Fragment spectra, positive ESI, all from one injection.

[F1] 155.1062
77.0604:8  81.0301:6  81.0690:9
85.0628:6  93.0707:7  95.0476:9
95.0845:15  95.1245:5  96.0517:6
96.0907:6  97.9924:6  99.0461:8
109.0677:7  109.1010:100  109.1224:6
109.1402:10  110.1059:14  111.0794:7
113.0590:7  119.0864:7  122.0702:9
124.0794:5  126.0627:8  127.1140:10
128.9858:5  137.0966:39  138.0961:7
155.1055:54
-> Ion C9H15O2+, likely [M+H]+ of C9H14O2; structure open. Confidence 0.93. RT 4.6 min.
Fragment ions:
  155.1055 = precursor
  137.0966 = C9H13O+
  119.0864 = C9H11+
  113.0590 = C6H9O2+
  111.0794 = C7H11O+
  109.1010 = C8H13+
  95.0845 = C7H11+
  93.0707 = C7H9+
  81.0690 = C6H9+
  77.0604 = C3H9O2+
Possible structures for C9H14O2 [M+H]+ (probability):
  0.43 2-nonen-4-olide, CCCCCC1C=CC(=O)O1
  0.05 2-butan-2-yl-2,3-dihydropyran-6-one, CCC(C)C1CC=CC(=O)O1
  0.03 2-butyl-3-methyl-2H-furan-5-one, CCCCC1OC(=O)C=C1C
  0.49 something else

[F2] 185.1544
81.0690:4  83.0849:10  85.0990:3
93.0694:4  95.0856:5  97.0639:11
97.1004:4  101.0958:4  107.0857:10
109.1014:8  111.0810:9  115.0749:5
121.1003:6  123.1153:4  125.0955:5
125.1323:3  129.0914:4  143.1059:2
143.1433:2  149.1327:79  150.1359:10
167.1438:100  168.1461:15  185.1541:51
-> Ion formula C11H21O2+; adduct and structure open. Confidence 1.00. RT 4.8 min.
Fragment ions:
  185.1541 = precursor
  167.1438 = C11H19O+
  149.1327 = C11H17+
  129.0914 = C7H13O2+
  125.0955 = C8H13O+
  121.1003 = C9H13+
  115.0749 = C6H11O2+
  111.0810 = C7H11O+
  109.1014 = C8H13+
  107.0857 = C8H11+
  97.0639 = C6H9O+
  95.0856 = C7H11+
  93.0694 = C7H9+
  83.0849 = C6H11+
  81.0690 = C6H9+

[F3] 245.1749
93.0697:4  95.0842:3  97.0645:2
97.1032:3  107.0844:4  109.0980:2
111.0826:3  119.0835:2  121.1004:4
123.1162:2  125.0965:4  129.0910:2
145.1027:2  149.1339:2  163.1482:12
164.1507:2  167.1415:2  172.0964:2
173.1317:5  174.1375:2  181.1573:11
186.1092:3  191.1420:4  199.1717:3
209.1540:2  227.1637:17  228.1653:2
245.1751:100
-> Ion C13H25O4+, likely [M+H]+ of C13H24O4; structure open. Confidence 0.94. RT 4.9 min.
Fragment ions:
  245.1751 = precursor
  227.1637 = C13H23O3+
  209.1540 = C13H21O2+
  191.1420 = C13H19O+
  173.1317 = C13H17+
  163.1482 = C12H19+
  129.0910 = C7H13O2+
  125.0965 = C8H13O+
  123.1162 = C9H15+
  121.1004 = C9H13+
  97.0645 = C6H9O+
  93.0697 = C7H9+
Possible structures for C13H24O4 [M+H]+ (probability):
  0.36 Brassylic acid, O=C(O)CCCCCCCCCCCC(=O)O
  0.64 something else

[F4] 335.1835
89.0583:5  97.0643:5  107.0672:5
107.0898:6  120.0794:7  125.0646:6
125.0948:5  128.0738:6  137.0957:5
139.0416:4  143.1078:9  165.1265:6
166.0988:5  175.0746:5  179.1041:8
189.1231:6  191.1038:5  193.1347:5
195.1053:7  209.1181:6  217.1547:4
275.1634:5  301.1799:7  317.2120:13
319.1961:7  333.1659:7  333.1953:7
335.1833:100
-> Unknown. RT 4.1 min.

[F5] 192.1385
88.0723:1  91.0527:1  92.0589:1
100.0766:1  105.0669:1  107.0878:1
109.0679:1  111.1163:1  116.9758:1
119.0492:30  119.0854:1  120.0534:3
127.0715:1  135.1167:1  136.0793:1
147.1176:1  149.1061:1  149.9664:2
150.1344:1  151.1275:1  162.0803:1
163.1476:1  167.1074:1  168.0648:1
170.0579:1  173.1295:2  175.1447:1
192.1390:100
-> Ion formula C12H18NO+; adduct and structure open. Confidence 1.00. RT 4.5 min.
Fragment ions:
  192.1390 = precursor
  135.1167 = C10H15+
  119.0492 = C8H7O+
  100.0766 = C5H10NO+

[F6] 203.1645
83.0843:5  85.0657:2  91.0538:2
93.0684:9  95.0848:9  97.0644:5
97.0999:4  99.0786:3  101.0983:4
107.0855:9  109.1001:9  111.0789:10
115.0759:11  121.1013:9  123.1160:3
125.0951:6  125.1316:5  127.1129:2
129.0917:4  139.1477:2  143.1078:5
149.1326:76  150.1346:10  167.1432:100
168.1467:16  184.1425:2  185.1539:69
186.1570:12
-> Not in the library, but it fragments like 3-hydroxylauric acid (CCCCCCCCCC(O)CC(=O)O) offset by -14.0157 = -CH2. 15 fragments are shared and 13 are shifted. Likely C11H22O3, observed as [M+H]+. Most simply one CH2 fewer (demethylated form or lower homolog), position undetermined. The formula is firmer than the structure. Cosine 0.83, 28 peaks. RT 4.8 min.
Fragment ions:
  185.1539 = C11H21O2+
  167.1432 = C11H19O+
  149.1326 = C11H17+
  139.1477 = C10H19+
  129.0917 = C7H13O2+
  125.1316 = C9H17+
  125.0951 = C8H13O+
  123.1160 = C9H15+
  121.1013 = C9H13+
  115.0759 = C6H11O2+
  107.0855 = C8H11+
  97.0644 = C6H9O+
  95.0848 = C7H11+
  91.0538 = C7H7+
  85.0657 = C5H9O+

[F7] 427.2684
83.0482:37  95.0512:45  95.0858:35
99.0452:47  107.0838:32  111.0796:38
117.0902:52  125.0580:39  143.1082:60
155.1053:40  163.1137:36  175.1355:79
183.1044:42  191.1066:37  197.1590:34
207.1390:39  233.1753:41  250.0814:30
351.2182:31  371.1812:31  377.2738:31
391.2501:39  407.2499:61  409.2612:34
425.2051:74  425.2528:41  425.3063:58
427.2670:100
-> Unassigned. RT 4.3 min.

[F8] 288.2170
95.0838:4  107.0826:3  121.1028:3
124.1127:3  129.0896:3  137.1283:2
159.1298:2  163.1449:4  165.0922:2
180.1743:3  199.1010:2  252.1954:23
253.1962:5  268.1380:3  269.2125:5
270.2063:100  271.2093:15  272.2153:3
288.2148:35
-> Ion formula C15H30NO4+; adduct and structure open. Confidence 0.99. RT 4.3 min.
Fragment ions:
  288.2148 = precursor
  270.2063 = C15H28NO3+
  252.1954 = C15H26NO2+

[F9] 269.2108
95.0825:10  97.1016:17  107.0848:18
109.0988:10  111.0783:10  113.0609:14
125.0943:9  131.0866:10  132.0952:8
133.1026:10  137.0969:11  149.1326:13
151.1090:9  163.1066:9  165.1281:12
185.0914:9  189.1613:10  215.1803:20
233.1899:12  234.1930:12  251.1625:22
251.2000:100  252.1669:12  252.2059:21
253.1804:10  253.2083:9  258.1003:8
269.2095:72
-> Ion formula C16H29O3+; adduct and structure open. Confidence 0.97. RT 4.9 min.
Fragment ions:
  269.2095 = precursor
  253.1804 = C15H25O3+
  251.2000 = C16H27O2+
  233.1899 = C16H25O+
  215.1803 = C16H23+
  165.1281 = C11H17O+
  149.1326 = C11H17+
  137.0969 = C9H13O+
  131.0866 = C10H11+
  107.0848 = C8H11+
  97.1016 = C7H13+

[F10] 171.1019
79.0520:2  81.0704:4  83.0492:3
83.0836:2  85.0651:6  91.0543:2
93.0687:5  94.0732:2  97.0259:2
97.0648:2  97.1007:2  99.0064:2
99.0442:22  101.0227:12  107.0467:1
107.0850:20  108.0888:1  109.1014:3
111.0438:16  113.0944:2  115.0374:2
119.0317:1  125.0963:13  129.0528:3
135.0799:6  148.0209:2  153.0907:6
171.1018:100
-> Ion formula C9H15O3+; adduct and structure open. Confidence 1.00. RT 4.4 min.
Fragment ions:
  171.1018 = precursor
  153.0907 = C9H13O2+
  135.0799 = C9H11O+
  125.0963 = C8H13O+
  111.0438 = C6H7O2+
  109.1014 = C8H13+
  107.0850 = C8H11+
  101.0227 = C4H5O3+
  99.0442 = C5H7O2+
  97.1007 = C7H13+
  97.0648 = C6H9O+
  91.0543 = C7H7+
  85.0651 = C5H9O+
  83.0492 = C5H7O+
  81.0704 = C6H9+

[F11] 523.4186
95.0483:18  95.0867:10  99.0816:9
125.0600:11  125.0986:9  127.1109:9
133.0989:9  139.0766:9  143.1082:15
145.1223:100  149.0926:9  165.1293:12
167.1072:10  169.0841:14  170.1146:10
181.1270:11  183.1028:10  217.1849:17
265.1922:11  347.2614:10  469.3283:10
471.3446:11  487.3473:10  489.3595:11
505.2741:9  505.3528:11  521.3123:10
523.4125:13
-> Unassigned. RT 5.3 min.

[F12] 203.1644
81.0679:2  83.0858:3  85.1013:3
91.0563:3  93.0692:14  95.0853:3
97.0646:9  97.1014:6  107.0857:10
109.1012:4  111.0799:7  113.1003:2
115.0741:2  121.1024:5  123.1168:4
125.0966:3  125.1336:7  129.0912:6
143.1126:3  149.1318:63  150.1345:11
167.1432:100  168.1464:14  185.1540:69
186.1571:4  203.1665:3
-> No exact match. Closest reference: 3-hydroxylauric acid, CCCCCCCCCC(O)CC(=O)O ([M+H]+ 217.1798), shifted by -14.0157 (-CH2). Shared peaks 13, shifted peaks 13. So [M+H]+ of C11H22O3. Most simply one CH2 fewer (demethylated form or lower homolog), position undetermined. The formula is firmer than the structure. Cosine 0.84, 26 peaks. RT 4.8 min.
Fragment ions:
  203.1665 = precursor
  185.1540 = C11H21O2+
  167.1432 = C11H19O+
  149.1318 = C11H17+
  129.0912 = C7H13O2+
  125.0966 = C8H13O+
  123.1168 = C9H15+
  111.0799 = C7H11O+
  109.1012 = C8H13+
  107.0857 = C8H11+
  97.1014 = C7H13+
  97.0646 = C6H9O+
  95.0853 = C7H11+
  93.0692 = C7H9+
  85.1013 = C6H13+
  83.0858 = C6H11+

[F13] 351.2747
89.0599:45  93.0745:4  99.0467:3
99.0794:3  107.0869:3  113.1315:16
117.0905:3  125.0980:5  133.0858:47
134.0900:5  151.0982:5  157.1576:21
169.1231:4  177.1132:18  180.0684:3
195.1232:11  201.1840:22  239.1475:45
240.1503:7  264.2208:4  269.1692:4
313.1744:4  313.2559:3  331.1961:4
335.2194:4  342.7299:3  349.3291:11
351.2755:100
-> Ion C18H39O6+, likely [M+H]+ of C18H38O6; structure open. Confidence 0.95. RT 5.5 min.
Fragment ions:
  351.2755 = precursor
  239.1475 = C10H23O6+
  201.1840 = C12H25O2+
  195.1232 = C8H19O5+
  177.1132 = C8H17O4+
  169.1231 = C10H17O2+
  133.0858 = C6H13O3+
  117.0905 = C6H13O2+
  113.1315 = C8H17+
  89.0599 = C4H9O2+
Possible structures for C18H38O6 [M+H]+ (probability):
  0.27 3,6,9,12,15-Pentaoxatricosan-1-ol, CCCCCCCCOCCOCCOCCOCCOCCO
  0.73 something else

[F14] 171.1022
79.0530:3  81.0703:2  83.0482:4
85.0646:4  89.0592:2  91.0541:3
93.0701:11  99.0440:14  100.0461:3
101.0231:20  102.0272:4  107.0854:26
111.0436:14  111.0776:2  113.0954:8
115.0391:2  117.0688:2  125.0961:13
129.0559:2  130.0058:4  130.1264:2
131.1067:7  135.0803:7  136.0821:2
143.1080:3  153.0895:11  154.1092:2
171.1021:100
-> Ion formula C9H15O3+; adduct and structure open. Confidence 1.00. RT 4.4 min.
Fragment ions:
  171.1021 = precursor
  135.0803 = C9H11O+
  125.0961 = C8H13O+
  115.0391 = C5H7O3+
  113.0954 = C7H13O+
  111.0436 = C6H7O2+
  107.0854 = C8H11+
  101.0231 = C4H5O3+
  99.0440 = C5H7O2+
  93.0701 = C7H9+
  91.0541 = C7H7+
  89.0592 = C4H9O2+
  85.0646 = C5H9O+
  83.0482 = C5H7O+
  81.0703 = C6H9+

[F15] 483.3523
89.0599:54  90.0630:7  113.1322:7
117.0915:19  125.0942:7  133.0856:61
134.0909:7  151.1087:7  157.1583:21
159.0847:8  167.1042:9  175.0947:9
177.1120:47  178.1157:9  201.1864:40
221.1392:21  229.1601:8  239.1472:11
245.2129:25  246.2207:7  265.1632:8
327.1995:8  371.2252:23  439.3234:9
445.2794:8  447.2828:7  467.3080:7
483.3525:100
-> Ion C24H51O9+, likely [M+H]+ of C24H50O9; structure open. Confidence 0.96. RT 5.5 min.
Fragment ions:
  483.3525 = precursor
  371.2252 = C16H35O9+
  327.1995 = C14H31O8+
  265.1632 = C12H25O6+
  229.1601 = C16H21O+
  221.1392 = C10H21O5+
  177.1120 = C8H17O4+
  157.1583 = C10H21O+
  133.0856 = C6H13O3+
  117.0915 = C6H13O2+
  113.1322 = C8H17+
  89.0599 = C4H9O2+
Possible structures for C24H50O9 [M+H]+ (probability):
  0.27 CCCCCCCCOCCOCCOCCOCCOCCOCCOCCOCCO
  0.73 something else

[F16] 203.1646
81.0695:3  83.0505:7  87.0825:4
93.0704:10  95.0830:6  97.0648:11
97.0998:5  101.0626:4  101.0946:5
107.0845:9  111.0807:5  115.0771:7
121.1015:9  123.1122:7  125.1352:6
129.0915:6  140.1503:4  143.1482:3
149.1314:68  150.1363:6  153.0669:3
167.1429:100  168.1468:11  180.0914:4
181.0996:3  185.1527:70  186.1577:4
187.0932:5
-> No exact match. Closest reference: delta-Undecalactone, CCCCCCC1CCCC(=O)O1 ([M+H]+ 185.1536), shifted by +18.0106 (+H2O). (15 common, 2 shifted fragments) That gives C11H23O3+. The formula is firmer than the structure. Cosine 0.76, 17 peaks. RT 4.8 min.
Fragment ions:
  185.1527 = C11H21O2+
  167.1429 = C11H19O+
  149.1314 = C11H17+
  129.0915 = C7H13O2+
  121.1015 = C9H13+
  111.0807 = C7H11O+
  107.0845 = C8H11+
  97.0648 = C6H9O+
  93.0704 = C7H9+

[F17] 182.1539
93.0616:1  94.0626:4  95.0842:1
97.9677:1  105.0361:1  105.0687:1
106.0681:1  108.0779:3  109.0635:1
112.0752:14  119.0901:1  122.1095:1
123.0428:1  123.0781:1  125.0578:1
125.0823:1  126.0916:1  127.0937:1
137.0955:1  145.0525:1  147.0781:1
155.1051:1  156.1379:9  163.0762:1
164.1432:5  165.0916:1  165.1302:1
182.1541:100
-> Ion C11H20NO+, likely [M+H]+ of C11H19NO; structure open. Confidence 0.95. RT 5.1 min.
Fragment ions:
  182.1541 = precursor
  164.1432 = C11H18N+
  156.1379 = C9H18NO+
  137.0955 = C9H13O+
  126.0916 = C7H12NO+
  112.0752 = C6H10NO+

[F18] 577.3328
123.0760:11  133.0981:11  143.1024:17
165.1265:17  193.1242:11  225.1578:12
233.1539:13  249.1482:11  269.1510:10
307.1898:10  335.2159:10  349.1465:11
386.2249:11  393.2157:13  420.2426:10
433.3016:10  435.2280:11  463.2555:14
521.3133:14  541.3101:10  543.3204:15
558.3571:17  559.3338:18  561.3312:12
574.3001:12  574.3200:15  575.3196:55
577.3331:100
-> No annotation. RT 4.9 min.

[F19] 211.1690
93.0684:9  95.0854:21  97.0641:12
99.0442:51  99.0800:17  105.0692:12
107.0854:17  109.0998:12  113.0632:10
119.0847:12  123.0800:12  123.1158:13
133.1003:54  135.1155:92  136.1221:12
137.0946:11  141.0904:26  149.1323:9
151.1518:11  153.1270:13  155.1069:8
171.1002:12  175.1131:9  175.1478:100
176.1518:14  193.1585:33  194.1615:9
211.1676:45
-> Ion C13H23O2+, likely [M+H]+ of C13H22O2; structure open. Confidence 0.93. RT 4.2 min.
Fragment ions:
  211.1676 = precursor
  193.1585 = C13H21O+
  175.1478 = C13H19+
  155.1069 = C9H15O2+
  153.1270 = C10H17O+
  149.1323 = C11H17+
  141.0904 = C8H13O2+
  133.1003 = C10H13+
  123.1158 = C9H15+
  123.0800 = C8H11O+
  107.0854 = C8H11+
  105.0692 = C8H9+
  99.0800 = C6H11O+
  99.0442 = C5H7O2+
  97.0641 = C6H9O+
  95.0854 = C7H11+

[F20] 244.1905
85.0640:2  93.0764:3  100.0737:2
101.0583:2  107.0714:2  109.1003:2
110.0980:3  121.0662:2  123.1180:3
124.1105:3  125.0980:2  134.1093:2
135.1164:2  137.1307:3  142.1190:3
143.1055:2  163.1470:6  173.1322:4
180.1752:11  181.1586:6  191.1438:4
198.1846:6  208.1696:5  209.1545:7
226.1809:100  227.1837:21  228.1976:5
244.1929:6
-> Ion C13H26NO3+, likely [M+H]+ of C13H25NO3; structure open. Confidence 0.94. RT 4.4 min.
Fragment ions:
  244.1929 = precursor
  226.1809 = C13H24NO2+
  209.1545 = C13H21O2+
  208.1696 = C13H22NO+
  198.1846 = C12H24NO+
  191.1438 = C13H19O+
  181.1586 = C12H21O+
  180.1752 = C12H22N+
  173.1322 = C13H17+

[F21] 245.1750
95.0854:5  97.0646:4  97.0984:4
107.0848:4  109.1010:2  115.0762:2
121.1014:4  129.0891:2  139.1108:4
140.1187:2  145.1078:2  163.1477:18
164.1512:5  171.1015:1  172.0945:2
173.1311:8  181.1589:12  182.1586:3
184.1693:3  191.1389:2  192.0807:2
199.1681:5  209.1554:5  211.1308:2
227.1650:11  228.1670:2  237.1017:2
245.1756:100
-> Ion C13H25O4+, likely [M+H]+ of C13H24O4; structure open. Likely class: Fatty Acyls. Confidence 0.95. RT 4.9 min.
Fragment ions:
  245.1756 = precursor
  227.1650 = C13H23O3+
  199.1681 = C12H23O2+
  181.1589 = C12H21O+
  171.1015 = C9H15O3+
  163.1477 = C12H19+
  139.1108 = C9H15O+
  121.1014 = C9H13+
  115.0762 = C6H11O2+
  109.1010 = C8H13+
  107.0848 = C8H11+
  97.0646 = C6H9O+
  95.0854 = C7H11+
Possible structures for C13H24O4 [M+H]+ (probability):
  0.36 Brassylic acid, O=C(O)CCCCCCCCCCCC(=O)O
  0.64 something else

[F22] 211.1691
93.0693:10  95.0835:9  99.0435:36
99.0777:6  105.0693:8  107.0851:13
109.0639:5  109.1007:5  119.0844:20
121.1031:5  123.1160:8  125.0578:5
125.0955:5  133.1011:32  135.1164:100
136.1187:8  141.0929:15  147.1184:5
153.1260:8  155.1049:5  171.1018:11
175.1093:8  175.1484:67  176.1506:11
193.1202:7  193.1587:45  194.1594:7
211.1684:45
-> Ion C13H23O2+, likely [M+H]+ of C13H22O2; structure open. Confidence 0.94. RT 4.2 min.
Fragment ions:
  211.1684 = precursor
  193.1587 = C13H21O+
  175.1484 = C13H19+
  135.1164 = C10H15+
  133.1011 = C10H13+
  125.0955 = C8H13O+
  123.1160 = C9H15+
  109.1007 = C8H13+
  109.0639 = C7H9O+
  107.0851 = C8H11+
  105.0693 = C8H9+
  99.0435 = C5H7O2+
  93.0693 = C7H9+

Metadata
Listed for the study as a whole: Homo sapiens, environmental samples
MS platform: maXis
Preparation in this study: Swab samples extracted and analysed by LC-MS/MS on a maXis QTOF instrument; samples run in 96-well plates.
Sample metadata: material: house floor surface
Project: Amazon skin and environmental samples
Keywords: Amazon, skin, environment
Accession: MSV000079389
